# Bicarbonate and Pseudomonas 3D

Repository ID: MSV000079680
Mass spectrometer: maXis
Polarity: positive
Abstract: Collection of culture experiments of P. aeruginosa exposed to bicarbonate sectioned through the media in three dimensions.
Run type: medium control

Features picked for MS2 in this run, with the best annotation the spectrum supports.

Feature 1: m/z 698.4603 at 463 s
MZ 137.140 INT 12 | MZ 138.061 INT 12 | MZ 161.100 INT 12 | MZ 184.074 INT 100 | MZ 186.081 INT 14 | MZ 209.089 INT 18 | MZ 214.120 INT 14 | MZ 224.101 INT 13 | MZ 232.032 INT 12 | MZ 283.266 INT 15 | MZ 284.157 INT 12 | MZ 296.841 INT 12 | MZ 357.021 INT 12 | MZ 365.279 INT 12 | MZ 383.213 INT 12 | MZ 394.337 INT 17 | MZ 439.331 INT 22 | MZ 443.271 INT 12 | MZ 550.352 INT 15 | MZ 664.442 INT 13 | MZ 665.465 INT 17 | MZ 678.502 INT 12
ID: Not annotated.

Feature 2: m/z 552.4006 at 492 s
MZ 86.096 INT 10 C5H12N+ | MZ 87.040 INT 8 | MZ 104.107 INT 23 C5H14NO+ | MZ 107.048 INT 8 C7H7O+ | MZ 125.000 INT 15 C2H6O4P+ | MZ 163.035 INT 8 | MZ 184.073 INT 100 | MZ 185.077 INT 9 | MZ 231.079 INT 11 | MZ 237.183 INT 9 C15H25O2+ | MZ 292.178 INT 8 | MZ 320.733 INT 8 | MZ 321.246 INT 12 | MZ 334.869 INT 8 | MZ 336.151 INT 8 | MZ 368.931 INT 8 | MZ 369.338 INT 28 C23H45O3+ | MZ 370.341 INT 12 | MZ 382.350 INT 10 | MZ 411.203 INT 8 | MZ 534.392 INT 8 C28H57NO6P+ loss of H2O | MZ 552.404 INT 17 precursor
ID: lysophosphatidylcholine; LPC 20:0; C28H58NO7P; [M+H]+.

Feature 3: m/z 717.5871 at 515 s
MZ 97.102 INT 5 C7H13+ | MZ 104.111 INT 5 | MZ 121.101 INT 5 C9H13+ | MZ 125.095 INT 5 C8H13O+ | MZ 138.057 INT 5 | MZ 139.058 INT 5 | MZ 184.074 INT 100 | MZ 185.080 INT 9 | MZ 186.074 INT 8 | MZ 227.200 INT 5 C14H27O2+ | MZ 265.253 INT 6 C18H33O+ | MZ 271.098 INT 6 | MZ 280.263 INT 5 C18H34NO+ | MZ 363.285 INT 8 | MZ 391.240 INT 5 | MZ 398.215 INT 6 | MZ 401.251 INT 5 | MZ 468.820 INT 5 | MZ 560.514 INT 6 C33H71NO3P+ | MZ 575.505 INT 8 | MZ 577.519 INT 27 | MZ 578.525 INT 13 C33H73NO4P+
ID: [M+H]+ of SM 35:1;O2, C40H81N2O6P (rule-based lipid annotation).

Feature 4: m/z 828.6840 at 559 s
MZ 121.962 INT 3 | MZ 125.003 INT 4 | MZ 147.118 INT 4 | MZ 184.074 INT 100 | MZ 184.112 INT 4 | MZ 185.077 INT 11 | MZ 206.056 INT 3 | MZ 265.274 INT 3 | MZ 305.983 INT 21 | MZ 306.979 INT 5 | MZ 370.357 INT 3 | MZ 392.401 INT 3 | MZ 393.319 INT 3 | MZ 429.279 INT 4 | MZ 494.566 INT 3 | MZ 628.593 INT 5 | MZ 652.621 INT 5 C41H82NO4+ | MZ 670.630 INT 6 | MZ 810.524 INT 4 | MZ 825.482 INT 10 | MZ 826.480 INT 4 | MZ 828.688 INT 5 precursor
ID: Level 3: PC O-40:2 | C48H94NO7P | [M+H]+.

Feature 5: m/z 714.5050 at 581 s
MZ 95.087 INT 13 | MZ 107.086 INT 13 C8H11+ | MZ 125.001 INT 16 | MZ 155.012 INT 14 | MZ 173.128 INT 13 | MZ 181.159 INT 13 C12H21O+ | MZ 184.073 INT 100 | MZ 189.164 INT 15 C14H21+ | MZ 239.238 INT 28 C16H31O+ | MZ 244.921 INT 16 | MZ 261.221 INT 28 C18H29O+ | MZ 308.294 INT 23 C20H38NO+ | MZ 313.267 INT 14 | MZ 317.254 INT 19 | MZ 401.337 INT 19 | MZ 573.487 INT 92 C37H65O4+ | MZ 574.488 INT 75 | MZ 575.498 INT 61 | MZ 576.511 INT 19 | MZ 577.520 INT 94 C37H69O4+ | MZ 578.542 INT 13 | MZ 714.499 INT 16 precursor
ID: Composition C39H73NO8P+; not identified further. Class: Glycerophospholipids.

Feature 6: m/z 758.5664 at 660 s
MZ 97.105 INT 6 | MZ 119.086 INT 7 C9H11+ | MZ 121.101 INT 5 C9H13+ | MZ 146.983 INT 5 C4H4O4P+ | MZ 164.007 INT 6 | MZ 184.038 INT 5 | MZ 184.072 INT 100 | MZ 185.078 INT 24 | MZ 256.178 INT 5 | MZ 430.090 INT 5 | MZ 502.418 INT 6 | MZ 504.358 INT 6 | MZ 551.336 INT 6 | MZ 551.504 INT 7 C35H67O4+ | MZ 597.386 INT 5 | MZ 599.496 INT 5 | MZ 617.605 INT 5 | MZ 618.549 INT 5 | MZ 622.501 INT 5 | MZ 667.476 INT 5 | MZ 755.495 INT 5 | MZ 756.477 INT 7
ID: [M+H]+ of PC 34:2, C42H80NO8P.
